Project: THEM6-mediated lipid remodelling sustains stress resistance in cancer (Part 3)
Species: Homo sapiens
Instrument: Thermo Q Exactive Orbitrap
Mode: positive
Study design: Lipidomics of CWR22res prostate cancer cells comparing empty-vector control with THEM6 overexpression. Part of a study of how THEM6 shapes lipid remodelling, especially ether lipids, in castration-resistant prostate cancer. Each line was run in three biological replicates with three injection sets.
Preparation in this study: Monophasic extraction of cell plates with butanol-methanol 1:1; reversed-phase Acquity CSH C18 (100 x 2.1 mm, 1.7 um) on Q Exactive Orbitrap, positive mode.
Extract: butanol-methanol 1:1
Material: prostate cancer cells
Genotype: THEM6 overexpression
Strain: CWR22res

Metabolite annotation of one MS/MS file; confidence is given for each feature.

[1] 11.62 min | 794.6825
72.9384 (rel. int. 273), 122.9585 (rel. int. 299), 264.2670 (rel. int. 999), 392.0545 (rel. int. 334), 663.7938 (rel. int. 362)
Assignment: Unassigned.

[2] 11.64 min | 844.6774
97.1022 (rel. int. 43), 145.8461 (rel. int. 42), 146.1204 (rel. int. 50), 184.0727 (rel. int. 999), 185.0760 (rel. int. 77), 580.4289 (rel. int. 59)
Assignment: phosphatidylcholine; PC 40:1; C48H94NO8P; [M+H]+.
Peak formulas, by exact mass: 184.0727: C5H15NO4P+

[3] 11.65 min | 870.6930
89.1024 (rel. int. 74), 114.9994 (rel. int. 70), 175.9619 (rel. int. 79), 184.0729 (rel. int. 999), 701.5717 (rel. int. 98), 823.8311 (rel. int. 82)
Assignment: Fragments are those of a phosphatidylcholine. Mass fits PC 42:2, C50H96NO8P, as [M+H]+. Only the total of carbons and double bonds is known.
Peak formulas, by exact mass: 184.0729: C5H15NO4P+

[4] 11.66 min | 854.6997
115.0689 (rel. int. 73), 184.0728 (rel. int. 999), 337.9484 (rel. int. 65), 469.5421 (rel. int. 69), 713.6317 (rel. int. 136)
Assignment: Lipid: PC O-42:3 (C50H96NO7P, [M+H]+).
Peak formulas, by exact mass: 184.0728: C5H15NO4P+

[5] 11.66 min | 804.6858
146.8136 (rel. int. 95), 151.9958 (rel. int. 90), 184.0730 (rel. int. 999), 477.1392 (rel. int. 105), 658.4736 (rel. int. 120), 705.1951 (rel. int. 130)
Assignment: Level 3: PC O-38:0 | C46H94NO7P | [M+H]+.
Peak formulas, by exact mass: 184.0730: C5H15NO4P+

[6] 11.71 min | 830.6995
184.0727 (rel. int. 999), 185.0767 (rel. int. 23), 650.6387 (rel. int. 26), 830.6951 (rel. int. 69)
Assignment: [M+H]+ of PC O-40:1, C48H96NO7P. Estimated probability 0.94.
Peak formulas, by exact mass: 830.6951: C48H97NO7P+ precursor | 184.0727: C5H15NO4P+

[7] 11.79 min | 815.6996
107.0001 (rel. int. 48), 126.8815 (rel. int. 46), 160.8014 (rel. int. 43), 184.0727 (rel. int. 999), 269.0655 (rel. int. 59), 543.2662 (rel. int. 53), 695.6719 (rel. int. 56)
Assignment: Fragments are those of a sphingomyelin. Mass fits SM 42:1;O2, C47H95N2O6P, as [M+H]+.
Peak formulas, by exact mass: 184.0727: C5H15NO4P+

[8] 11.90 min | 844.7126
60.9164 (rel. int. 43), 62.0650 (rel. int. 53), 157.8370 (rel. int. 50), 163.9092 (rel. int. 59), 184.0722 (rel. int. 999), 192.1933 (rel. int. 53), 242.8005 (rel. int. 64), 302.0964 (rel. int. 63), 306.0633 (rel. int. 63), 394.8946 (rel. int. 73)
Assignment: [M+H]+ of PC O-41:1, C49H98NO7P (rule-based lipid annotation).
Peak formulas, by exact mass: 184.0722: C5H15NO4P+

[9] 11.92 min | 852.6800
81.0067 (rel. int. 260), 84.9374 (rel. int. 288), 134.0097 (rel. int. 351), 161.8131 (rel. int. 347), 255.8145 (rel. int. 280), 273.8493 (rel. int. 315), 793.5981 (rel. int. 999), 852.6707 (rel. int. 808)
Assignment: Unassigned.

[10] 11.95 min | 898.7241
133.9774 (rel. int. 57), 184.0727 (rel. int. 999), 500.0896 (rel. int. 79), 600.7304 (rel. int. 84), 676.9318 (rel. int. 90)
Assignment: [M+H]+ of PC 44:2, C52H100NO8P (rule-based lipid annotation).
Peak formulas, by exact mass: 184.0727: C5H15NO4P+

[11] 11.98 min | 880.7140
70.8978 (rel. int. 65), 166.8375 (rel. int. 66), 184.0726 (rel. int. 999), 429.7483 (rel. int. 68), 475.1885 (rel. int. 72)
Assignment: ether phosphatidylcholine; PC O-44:4; C52H98NO7P; [M+H]+.
Peak formulas, by exact mass: 184.0726: C5H15NO4P+

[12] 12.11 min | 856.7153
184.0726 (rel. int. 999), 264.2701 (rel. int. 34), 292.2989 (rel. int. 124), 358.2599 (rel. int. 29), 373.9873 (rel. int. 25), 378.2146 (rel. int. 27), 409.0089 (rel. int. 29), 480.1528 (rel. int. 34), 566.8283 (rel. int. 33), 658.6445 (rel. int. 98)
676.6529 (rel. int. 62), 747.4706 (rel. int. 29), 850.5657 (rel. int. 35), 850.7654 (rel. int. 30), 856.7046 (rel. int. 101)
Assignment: [M+H]+ of PC O-42:2, C50H98NO7P (rule-based lipid annotation). Sum composition; the individual chains are not resolved.
Peak formulas, by exact mass: 856.7046: C50H99NO7P+ precursor | 658.6445: C44H84NO2+ | 292.2989: C20H38N+ | 184.0726: C5H15NO4P+

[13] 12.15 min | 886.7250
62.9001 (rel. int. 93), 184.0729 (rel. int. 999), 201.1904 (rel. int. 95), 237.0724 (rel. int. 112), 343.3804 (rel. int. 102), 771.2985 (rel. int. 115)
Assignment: [M+H]+ of PC 43:1, C51H100NO8P (rule-based lipid annotation).
Peak formulas, by exact mass: 184.0729: C5H15NO4P+

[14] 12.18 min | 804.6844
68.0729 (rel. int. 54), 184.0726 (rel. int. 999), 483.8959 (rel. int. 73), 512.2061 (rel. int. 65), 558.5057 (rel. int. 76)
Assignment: Level 3: PC O-38:0 | C46H94NO7P | [M+H]+.
Peak formulas, by exact mass: 184.0726: C5H15NO4P+

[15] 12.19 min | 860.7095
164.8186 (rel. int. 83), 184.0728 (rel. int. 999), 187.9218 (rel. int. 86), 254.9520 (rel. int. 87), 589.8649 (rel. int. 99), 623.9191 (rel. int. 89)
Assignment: phosphatidylcholine; PC 41:0; C49H98NO8P; [M+H]+.
Peak formulas, by exact mass: 184.0728: C5H15NO4P+

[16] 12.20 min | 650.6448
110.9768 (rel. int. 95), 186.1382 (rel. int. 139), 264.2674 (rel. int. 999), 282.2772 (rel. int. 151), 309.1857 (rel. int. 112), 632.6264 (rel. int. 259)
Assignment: Lipid: Cer 18:1;O2/24:0 (C42H83NO3, [M+H]+).
Peak formulas, by exact mass: 282.2772: C18H36NO+ | 264.2674: C18H34N+

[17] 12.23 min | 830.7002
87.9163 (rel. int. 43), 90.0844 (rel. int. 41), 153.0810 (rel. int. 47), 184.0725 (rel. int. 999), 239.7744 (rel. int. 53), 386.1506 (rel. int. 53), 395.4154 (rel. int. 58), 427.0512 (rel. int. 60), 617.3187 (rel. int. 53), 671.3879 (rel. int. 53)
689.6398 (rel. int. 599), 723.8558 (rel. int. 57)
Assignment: [M+H]+ of PC O-40:1, C48H96NO7P (rule-based lipid annotation).
Peak formulas, by exact mass: 689.6398: C45H85O4+ | 184.0725: C5H15NO4P+

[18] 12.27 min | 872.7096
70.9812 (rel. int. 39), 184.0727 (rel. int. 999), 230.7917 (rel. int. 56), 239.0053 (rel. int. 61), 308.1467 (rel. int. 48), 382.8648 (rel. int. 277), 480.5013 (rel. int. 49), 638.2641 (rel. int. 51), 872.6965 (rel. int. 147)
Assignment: Lipid: PC 42:1 (C50H98NO8P, [M+H]+). Only the total of carbons and double bonds is known.
Peak formulas, by exact mass: 184.0727: C5H15NO4P+

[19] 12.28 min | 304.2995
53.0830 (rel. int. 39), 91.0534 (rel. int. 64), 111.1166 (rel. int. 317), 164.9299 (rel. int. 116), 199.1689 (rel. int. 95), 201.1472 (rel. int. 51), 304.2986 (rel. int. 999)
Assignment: Composition C21H38N+; not identified further. Estimated probability 0.97.
Peak formulas, by exact mass: 304.2986: C21H38N+ precursor | 111.1166: C8H15+ | 91.0534: C7H7+

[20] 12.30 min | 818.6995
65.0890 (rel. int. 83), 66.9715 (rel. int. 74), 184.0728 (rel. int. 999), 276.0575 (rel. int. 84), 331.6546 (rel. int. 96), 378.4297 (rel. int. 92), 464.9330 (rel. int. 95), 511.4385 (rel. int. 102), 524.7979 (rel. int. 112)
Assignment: [M+H]+ of PC O-39:0, C47H96NO7P (rule-based lipid annotation).
Peak formulas, by exact mass: 184.0728: C5H15NO4P+

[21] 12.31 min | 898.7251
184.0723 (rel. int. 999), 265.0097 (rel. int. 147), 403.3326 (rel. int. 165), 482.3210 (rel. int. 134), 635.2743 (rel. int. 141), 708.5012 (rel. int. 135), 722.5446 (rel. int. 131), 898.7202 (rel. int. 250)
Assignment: PC 44:2, C52H100NO8P, [M+H]+; phosphatidylcholine by its class-specific fragments.
Peak formulas, by exact mass: 898.7202: C52H101NO8P+ precursor | 482.3210: C23H49NO7P+ | 403.3326: C23H48O3P+ | 265.0097: C8H10O8P+ | 184.0723: C5H15NO4P+

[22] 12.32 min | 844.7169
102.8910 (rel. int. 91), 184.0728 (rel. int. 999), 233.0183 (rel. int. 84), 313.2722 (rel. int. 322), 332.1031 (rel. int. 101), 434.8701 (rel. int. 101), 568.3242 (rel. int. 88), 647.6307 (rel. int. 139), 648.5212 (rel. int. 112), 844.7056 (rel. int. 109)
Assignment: Lipid: PC O-41:1 (C49H98NO7P, [M+H]+).
Peak formulas, by exact mass: 844.7056: C49H99NO7P+ precursor | 647.6307: C43H83O3+ | 313.2722: C19H37O3+ | 184.0728: C5H15NO4P+
